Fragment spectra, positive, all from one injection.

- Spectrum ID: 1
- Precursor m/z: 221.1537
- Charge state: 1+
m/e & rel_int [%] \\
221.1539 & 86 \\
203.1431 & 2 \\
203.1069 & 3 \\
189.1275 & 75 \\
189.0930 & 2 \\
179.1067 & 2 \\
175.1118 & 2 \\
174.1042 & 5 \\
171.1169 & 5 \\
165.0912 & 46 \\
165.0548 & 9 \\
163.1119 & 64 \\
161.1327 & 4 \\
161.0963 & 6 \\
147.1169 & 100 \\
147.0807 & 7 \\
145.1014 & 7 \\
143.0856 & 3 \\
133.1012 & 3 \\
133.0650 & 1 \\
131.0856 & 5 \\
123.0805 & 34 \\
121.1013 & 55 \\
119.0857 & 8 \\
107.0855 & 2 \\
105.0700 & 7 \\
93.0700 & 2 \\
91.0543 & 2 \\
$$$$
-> Composition C14H21O2+; not identified further. Elutes at 8.8 min.
Assigned peaks: 105.0700 C8H9+ (C6H12O2 lost) | 119.0857 C9H11+ (C5H10O2 lost) | 123.0805 C8H11O+ (C6H10O lost) | 131.0856 C10H11+ (C4H10O2 lost) | 147.0807 C10H11O+ (C4H10O lost) | 147.1169 C11H15+ (C3H6O2 lost) | 161.0963 C11H13O+ (C3H8O lost) | 161.1327 C12H17+ (C2H4O2 lost) | 163.1119 C11H15O+ (C3H6O lost) | 165.0912 C10H13O2+ (C4H8 lost) | 171.1169 C13H15+ (CH6O2 lost) | 189.1275 C13H17O+ (CH4O lost) | 221.1539 C14H21O2+ (precursor)

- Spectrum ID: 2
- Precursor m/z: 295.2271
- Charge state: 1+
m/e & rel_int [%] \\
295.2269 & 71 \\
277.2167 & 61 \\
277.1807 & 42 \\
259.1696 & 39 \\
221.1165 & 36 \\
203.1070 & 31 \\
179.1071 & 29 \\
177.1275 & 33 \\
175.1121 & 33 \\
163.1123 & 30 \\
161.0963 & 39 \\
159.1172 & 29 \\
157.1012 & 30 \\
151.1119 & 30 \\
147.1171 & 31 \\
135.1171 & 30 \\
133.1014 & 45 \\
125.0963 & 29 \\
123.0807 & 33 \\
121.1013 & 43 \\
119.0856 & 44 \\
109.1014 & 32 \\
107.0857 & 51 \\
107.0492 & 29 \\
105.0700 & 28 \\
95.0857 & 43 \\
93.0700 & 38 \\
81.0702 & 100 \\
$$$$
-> Composition C18H31O3+; not identified further. Elutes at 8.9 min.
Assigned peaks: 81.0702 C6H9+ | 93.0700 C7H9+ | 95.0857 C7H11+ | 105.0700 C8H9+ (C10H22O3 lost) | 107.0492 C7H7O+ (C11H24O2 lost) | 107.0857 C8H11+ (C10H20O3 lost) | 109.1014 C8H13+ (C10H18O3 lost) | 119.0856 C9H11+ (C9H20O3 lost) | 123.0807 C8H11O+ (C10H20O2 lost) | 125.0963 C8H13O+ (C10H18O2 lost) | 135.1171 C10H15+ (C8H16O3 lost) | 147.1171 C11H15+ (C7H16O3 lost) | 151.1119 C10H15O+ (C8H16O2 lost) | 157.1012 C12H13+ (C6H18O3 lost) | 159.1172 C12H15+ (C6H16O3 lost) | 161.0963 C11H13O+ (C7H18O2 lost) | 163.1123 C11H15O+ (C7H16O2 lost) | 177.1275 C12H17O+ (C6H14O2 lost) | 179.1071 C11H15O2+ (C7H16O lost) | 277.2167 C18H29O2+ (H2O lost) | 295.2269 C18H31O3+ (precursor)

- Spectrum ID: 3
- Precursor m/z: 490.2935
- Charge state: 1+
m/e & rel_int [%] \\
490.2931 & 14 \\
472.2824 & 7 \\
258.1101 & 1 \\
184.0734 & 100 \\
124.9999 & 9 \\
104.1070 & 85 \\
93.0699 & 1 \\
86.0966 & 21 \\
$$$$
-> Fragments are those of a lysophosphatidylcholine. Mass fits LPC 16:3, C24H44NO7P, as [M+H]+. Elutes at 9.0 min.
Assigned peaks: 86.0966 C5H12N+ | 104.1070 C5H14NO+ | 124.9999 C2H6O4P+ | 184.0734 C5H15NO4P+ | 472.2824 C24H43NO6P+ (H2O lost) | 490.2931 C24H45NO7P+ (precursor)

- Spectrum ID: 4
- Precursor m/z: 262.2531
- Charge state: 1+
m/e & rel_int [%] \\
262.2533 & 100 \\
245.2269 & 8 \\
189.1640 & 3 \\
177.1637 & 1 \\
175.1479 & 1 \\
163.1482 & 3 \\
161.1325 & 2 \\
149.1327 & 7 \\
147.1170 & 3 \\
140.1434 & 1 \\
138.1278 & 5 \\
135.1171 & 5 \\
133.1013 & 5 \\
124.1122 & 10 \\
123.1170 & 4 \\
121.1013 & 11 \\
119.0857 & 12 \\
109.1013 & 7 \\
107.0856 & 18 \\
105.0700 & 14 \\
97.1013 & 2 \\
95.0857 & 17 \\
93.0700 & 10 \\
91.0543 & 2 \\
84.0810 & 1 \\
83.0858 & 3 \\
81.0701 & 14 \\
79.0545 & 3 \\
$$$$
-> Composition C18H32N+; not identified further. Elutes at 8.8 min.
Assigned peaks: 79.0545 C6H7+ (C12H25N lost) | 81.0701 C6H9+ (C12H23N lost) | 83.0858 C6H11+ (C12H21N lost) | 84.0810 C5H10N+ (C13H22 lost) | 91.0543 C7H7+ (C11H25N lost) | 93.0700 C7H9+ (C11H23N lost) | 95.0857 C7H11+ (C11H21N lost) | 97.1013 C7H13+ (C11H19N lost) | 105.0700 C8H9+ (C10H23N lost) | 107.0856 C8H11+ (C10H21N lost) | 109.1013 C8H13+ (C10H19N lost) | 119.0857 C9H11+ (C9H21N lost) | 123.1170 C9H15+ (C9H17N lost) | 124.1122 C8H14N+ (C10H18 lost) | 135.1171 C10H15+ (C8H17N lost) | 138.1278 C9H16N+ (C9H16 lost) | 140.1434 C9H18N+ (C9H14 lost) | 147.1170 C11H15+ (C7H17N lost) | 149.1327 C11H17+ (C7H15N lost) | 161.1325 C12H17+ (C6H15N lost) | 163.1482 C12H19+ (C6H13N lost) | 175.1479 C13H19+ (C5H13N lost) | 177.1637 C13H21+ (C5H11N lost) | 189.1640 C14H21+ (C4H11N lost) | 245.2269 C18H29+ (NH3 lost) | 262.2533 C18H32N+ (precursor)

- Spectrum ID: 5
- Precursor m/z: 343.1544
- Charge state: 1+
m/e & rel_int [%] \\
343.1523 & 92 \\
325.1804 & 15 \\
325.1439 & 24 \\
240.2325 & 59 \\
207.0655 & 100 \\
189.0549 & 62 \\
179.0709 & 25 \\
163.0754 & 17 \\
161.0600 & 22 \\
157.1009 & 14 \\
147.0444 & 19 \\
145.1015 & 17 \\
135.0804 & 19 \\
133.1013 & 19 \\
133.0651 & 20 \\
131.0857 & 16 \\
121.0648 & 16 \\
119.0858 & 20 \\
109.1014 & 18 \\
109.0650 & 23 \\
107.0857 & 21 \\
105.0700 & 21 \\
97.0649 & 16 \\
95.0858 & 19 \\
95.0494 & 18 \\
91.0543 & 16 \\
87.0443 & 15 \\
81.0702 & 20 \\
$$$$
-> Composition C20H23O5+; not identified further. Elutes at 8.9 min.
Assigned peaks: 81.0702 C6H9+ | 87.0443 C4H7O2+ | 91.0543 C7H7+ | 95.0494 C6H7O+ | 95.0858 C7H11+ | 97.0649 C6H9O+ | 105.0700 C8H9+ | 107.0857 C8H11+ | 109.0650 C7H9O+ | 109.1014 C8H13+ | 119.0858 C9H11+ | 121.0648 C8H9O+ | 131.0857 C10H11+ | 133.0651 C9H9O+ | 135.0804 C9H11O+ | 147.0444 C9H7O2+ (C11H16O3 lost) | 157.1009 C12H13+ (C8H10O5 lost) | 161.0600 C10H9O2+ (C10H14O3 lost) | 163.0754 C10H11O2+ (C10H12O3 lost) | 179.0709 C10H11O3+ (C10H12O2 lost) | 189.0549 C11H9O3+ (C9H14O2 lost) | 207.0655 C11H11O4+ (C9H12O lost) | 325.1439 C20H21O4+ (H2O lost) | 343.1523 C20H23O5+ (precursor)

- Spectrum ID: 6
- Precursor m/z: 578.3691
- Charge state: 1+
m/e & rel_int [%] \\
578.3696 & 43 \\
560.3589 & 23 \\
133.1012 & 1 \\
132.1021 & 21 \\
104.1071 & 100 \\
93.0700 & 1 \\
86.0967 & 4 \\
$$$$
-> Best ion formula, uncertain: C32H52NO8+. Elutes at 8.8 min.
Assigned peaks: 86.0967 C5H12N+ | 104.1071 C5H14NO+ | 132.1021 C6H14NO2+ | 560.3589 C32H50NO7+ (H2O lost) | 578.3696 C32H52NO8+ (precursor)

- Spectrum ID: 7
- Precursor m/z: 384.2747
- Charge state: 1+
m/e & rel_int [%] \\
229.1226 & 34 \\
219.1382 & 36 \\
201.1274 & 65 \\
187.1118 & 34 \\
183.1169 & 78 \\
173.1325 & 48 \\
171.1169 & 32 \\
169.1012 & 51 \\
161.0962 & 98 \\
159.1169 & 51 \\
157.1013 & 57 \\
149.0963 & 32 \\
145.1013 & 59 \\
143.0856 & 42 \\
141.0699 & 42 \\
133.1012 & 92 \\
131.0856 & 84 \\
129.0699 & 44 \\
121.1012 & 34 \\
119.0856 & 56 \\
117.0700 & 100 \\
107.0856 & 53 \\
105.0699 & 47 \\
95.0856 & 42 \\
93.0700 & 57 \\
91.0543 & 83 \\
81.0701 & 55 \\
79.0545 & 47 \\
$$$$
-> Composition C21H38NO5+; not identified further. Elutes at 8.9 min.
Assigned peaks: 79.0545 C6H7+ | 81.0701 C6H9+ | 91.0543 C7H7+ | 93.0700 C7H9+ | 95.0856 C7H11+ | 105.0699 C8H9+ | 107.0856 C8H11+ | 117.0700 C9H9+ | 119.0856 C9H11+ | 129.0699 C10H9+ | 131.0856 C10H11+ | 141.0699 C11H9+ | 143.0856 C11H11+ | 149.0963 C10H13O+ | 157.1013 C12H13+ | 159.1169 C12H15+ | 161.0962 C11H13O+ | 169.1012 C13H13+ | 171.1169 C13H15+ | 173.1325 C13H17+ | 183.1169 C14H15+ | 187.1118 C13H15O+ (C8H23NO4 lost) | 201.1274 C14H17O+ (C7H21NO4 lost)

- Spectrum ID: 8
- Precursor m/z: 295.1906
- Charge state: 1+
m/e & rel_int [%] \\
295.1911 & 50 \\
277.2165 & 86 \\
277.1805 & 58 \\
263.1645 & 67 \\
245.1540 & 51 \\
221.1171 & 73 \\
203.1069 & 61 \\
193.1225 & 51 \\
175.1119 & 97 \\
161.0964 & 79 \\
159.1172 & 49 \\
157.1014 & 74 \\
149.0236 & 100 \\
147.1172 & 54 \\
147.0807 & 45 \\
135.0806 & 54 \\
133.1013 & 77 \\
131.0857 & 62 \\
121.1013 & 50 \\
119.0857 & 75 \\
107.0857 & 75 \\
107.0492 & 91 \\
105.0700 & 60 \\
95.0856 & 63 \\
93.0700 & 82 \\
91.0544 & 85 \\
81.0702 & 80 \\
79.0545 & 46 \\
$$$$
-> Composition C17H27O4+; not identified further. Elutes at 8.9 min.
Assigned peaks: 79.0545 C6H7+ | 81.0702 C6H9+ | 91.0544 C7H7+ | 93.0700 C7H9+ | 95.0856 C7H11+ | 105.0700 C8H9+ (C9H18O4 lost) | 107.0492 C7H7O+ (C10H20O3 lost) | 107.0857 C8H11+ (C9H16O4 lost) | 119.0857 C9H11+ (C8H16O4 lost) | 131.0857 C10H11+ (C7H16O4 lost) | 135.0806 C9H11O+ (C8H16O3 lost) | 147.0807 C10H11O+ (C7H16O3 lost) | 147.1172 C11H15+ (C6H12O4 lost) | 149.0236 C8H5O3+ (C9H22O lost) | 157.1014 C12H13+ (C5H14O4 lost) | 159.1172 C12H15+ (C5H12O4 lost) | 161.0964 C11H13O+ (C6H14O3 lost) | 175.1119 C12H15O+ (C5H12O3 lost) | 193.1225 C12H17O2+ (C5H10O2 lost) | 221.1171 C13H17O3+ (C4H10O lost) | 245.1540 C16H21O2+ (CH6O2 lost) | 263.1645 C16H23O3+ (CH4O lost) | 277.1805 C17H25O3+ (H2O lost) | 295.1911 C17H27O4+ (precursor)

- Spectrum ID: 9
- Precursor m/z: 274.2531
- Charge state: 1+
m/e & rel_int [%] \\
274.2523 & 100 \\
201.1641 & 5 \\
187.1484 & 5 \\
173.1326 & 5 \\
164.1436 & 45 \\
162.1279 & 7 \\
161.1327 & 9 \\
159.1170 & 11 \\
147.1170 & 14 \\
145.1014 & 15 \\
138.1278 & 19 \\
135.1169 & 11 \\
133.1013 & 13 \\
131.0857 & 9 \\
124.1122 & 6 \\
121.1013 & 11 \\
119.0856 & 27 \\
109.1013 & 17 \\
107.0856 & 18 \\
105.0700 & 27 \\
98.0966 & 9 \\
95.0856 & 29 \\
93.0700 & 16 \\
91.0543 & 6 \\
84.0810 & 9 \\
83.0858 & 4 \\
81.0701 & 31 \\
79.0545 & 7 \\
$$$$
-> Ion C19H32N+, likely [M+H]+ of C19H31N; structure open. Elutes at 8.9 min.
Assigned peaks: 79.0545 C6H7+ (C13H25N lost) | 81.0701 C6H9+ (C13H23N lost) | 83.0858 C6H11+ (C13H21N lost) | 84.0810 C5H10N+ (C14H22 lost) | 91.0543 C7H7+ (C12H25N lost) | 93.0700 C7H9+ (C12H23N lost) | 95.0856 C7H11+ (C12H21N lost) | 98.0966 C6H12N+ (C13H20 lost) | 105.0700 C8H9+ (C11H23N lost) | 107.0856 C8H11+ (C11H21N lost) | 109.1013 C8H13+ (C11H19N lost) | 119.0856 C9H11+ (C10H21N lost) | 124.1122 C8H14N+ (C11H18 lost) | 131.0857 C10H11+ (C9H21N lost) | 135.1169 C10H15+ (C9H17N lost) | 138.1278 C9H16N+ (C10H16 lost) | 147.1170 C11H15+ (C8H17N lost) | 159.1170 C12H15+ (C7H17N lost) | 161.1327 C12H17+ (C7H15N lost) | 162.1279 C11H16N+ (C8H16 lost) | 164.1436 C11H18N+ (C8H14 lost) | 173.1326 C13H17+ (C6H15N lost) | 187.1484 C14H19+ (C5H13N lost) | 201.1641 C15H21+ (C4H11N lost) | 274.2523 C19H32N+ (precursor)

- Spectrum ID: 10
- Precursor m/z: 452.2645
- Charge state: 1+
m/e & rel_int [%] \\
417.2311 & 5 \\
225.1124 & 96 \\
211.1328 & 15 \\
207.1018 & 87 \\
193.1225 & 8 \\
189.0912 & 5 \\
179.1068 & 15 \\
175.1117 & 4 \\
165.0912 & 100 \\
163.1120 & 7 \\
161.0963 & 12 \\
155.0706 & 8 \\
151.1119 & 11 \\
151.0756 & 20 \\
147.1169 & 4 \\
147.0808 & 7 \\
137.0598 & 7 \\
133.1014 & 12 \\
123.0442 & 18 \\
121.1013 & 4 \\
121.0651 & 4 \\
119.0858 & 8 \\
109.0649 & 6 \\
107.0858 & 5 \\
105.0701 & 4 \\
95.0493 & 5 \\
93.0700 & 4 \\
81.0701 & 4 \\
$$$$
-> Ion C24H38NO7+, likely [M+NH4]+ of C24H34O7; structure open. Elutes at 8.8 min.
Assigned peaks: 81.0701 C6H9+ | 93.0700 C7H9+ | 95.0493 C6H7O+ | 105.0701 C8H9+ | 107.0858 C8H11+ | 109.0649 C7H9O+ | 119.0858 C9H11+ | 121.0651 C8H9O+ | 123.0442 C7H7O2+ | 137.0598 C8H9O2+ | 147.0808 C10H11O+ | 147.1169 C11H15+ | 151.0756 C9H11O2+ | 151.1119 C10H15O+ | 155.0706 C8H11O3+ | 161.0963 C11H13O+ | 163.1120 C11H15O+ | 165.0912 C10H13O2+ | 175.1117 C12H15O+ | 179.1068 C11H15O2+ | 189.0912 C12H13O2+ | 193.1225 C12H17O2+ | 207.1018 C12H15O3+ | 211.1328 C12H19O3+ | 225.1124 C12H17O4+

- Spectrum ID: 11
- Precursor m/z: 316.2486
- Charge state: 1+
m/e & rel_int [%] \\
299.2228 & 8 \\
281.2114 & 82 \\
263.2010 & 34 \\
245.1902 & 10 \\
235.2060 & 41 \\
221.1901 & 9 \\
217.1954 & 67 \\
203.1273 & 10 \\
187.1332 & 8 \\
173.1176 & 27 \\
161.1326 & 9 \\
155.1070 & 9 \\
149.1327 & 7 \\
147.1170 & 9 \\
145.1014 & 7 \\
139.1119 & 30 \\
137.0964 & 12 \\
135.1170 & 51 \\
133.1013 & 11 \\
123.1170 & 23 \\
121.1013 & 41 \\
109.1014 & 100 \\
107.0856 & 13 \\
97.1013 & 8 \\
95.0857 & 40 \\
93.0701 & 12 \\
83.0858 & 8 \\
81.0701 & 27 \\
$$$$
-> Ion C17H34NO4+, likely [M+NH4]+ of C17H30O4; structure open. Elutes at 8.9 min.
Assigned peaks: 81.0701 C6H9+ | 83.0858 C6H11+ | 93.0701 C7H9+ | 95.0857 C7H11+ | 97.1013 C7H13+ | 107.0856 C8H11+ | 109.1014 C8H13+ | 123.1170 C9H15+ (C8H19NO4 lost) | 135.1170 C10H15+ (C7H19NO4 lost) | 137.0964 C9H13O+ (C8H21NO3 lost) | 139.1119 C9H15O+ (C8H19NO3 lost) | 147.1170 C11H15+ (C6H19NO4 lost) | 149.1327 C11H17+ (C6H17NO4 lost) | 155.1070 C9H15O2+ (C8H19NO2 lost) | 161.1326 C12H17+ (C5H17NO4 lost) | 173.1176 C9H17O3+ (C8H17NO lost) | 187.1332 C10H19O3+ (C7H15NO lost) | 203.1273 C10H19O4+ (C7H15N lost) | 217.1954 C16H25+ (CH9NO4 lost) | 221.1901 C15H25O+ (C2H9NO3 lost) | 235.2060 C16H27O+ (CH7NO3 lost) | 245.1902 C17H25O+ (H9NO3 lost) | 263.2010 C17H27O2+ (2 H2O + NH3 lost) | 281.2114 C17H29O3+ (H2O + NH3 lost) | 299.2228 C17H31O4+ (NH3 lost)

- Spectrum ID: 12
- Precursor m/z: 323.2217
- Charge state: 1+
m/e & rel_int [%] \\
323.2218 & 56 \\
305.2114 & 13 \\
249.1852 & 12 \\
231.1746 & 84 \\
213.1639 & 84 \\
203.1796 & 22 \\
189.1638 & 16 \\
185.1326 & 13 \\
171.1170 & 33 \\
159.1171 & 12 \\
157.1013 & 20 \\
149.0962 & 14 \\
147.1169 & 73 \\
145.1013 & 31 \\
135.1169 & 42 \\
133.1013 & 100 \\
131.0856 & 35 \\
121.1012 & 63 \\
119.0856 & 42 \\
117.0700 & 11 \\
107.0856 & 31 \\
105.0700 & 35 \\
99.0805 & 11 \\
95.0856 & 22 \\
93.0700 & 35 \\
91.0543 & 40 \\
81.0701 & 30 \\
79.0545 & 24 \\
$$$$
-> Composition C19H31O4+; not identified further. Elutes at 9.0 min.
Assigned peaks: 79.0545 C6H7+ | 81.0701 C6H9+ | 91.0543 C7H7+ | 93.0700 C7H9+ | 95.0856 C7H11+ | 99.0805 C6H11O+ | 105.0700 C8H9+ | 107.0856 C8H11+ | 117.0700 C9H9+ | 119.0856 C9H11+ | 131.0856 C10H11+ (C9H20O4 lost) | 135.1169 C10H15+ (C9H16O4 lost) | 147.1169 C11H15+ (C8H16O4 lost) | 149.0962 C10H13O+ (C9H18O3 lost) | 157.1013 C12H13+ (C7H18O4 lost) | 159.1171 C12H15+ (C7H16O4 lost) | 171.1170 C13H15+ (C6H16O4 lost) | 189.1638 C14H21+ (C5H10O4 lost) | 203.1796 C15H23+ (C4H8O4 lost) | 213.1639 C16H21+ (C3H10O4 lost) | 231.1746 C16H23O+ (C3H8O3 lost) | 249.1852 C16H25O2+ (C3H6O2 lost) | 305.2114 C19H29O3+ (H2O lost) | 323.2218 C19H31O4+ (precursor)

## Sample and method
Source given for the study: Ocean Environmental Samples
Instrument: Q Exactive
Method: Q Exactive
Setting: ocean, CCE P2107 cruise
Dataset: 220420 CCEP2107JA EnvMetabOrbi
Keywords: Ocean
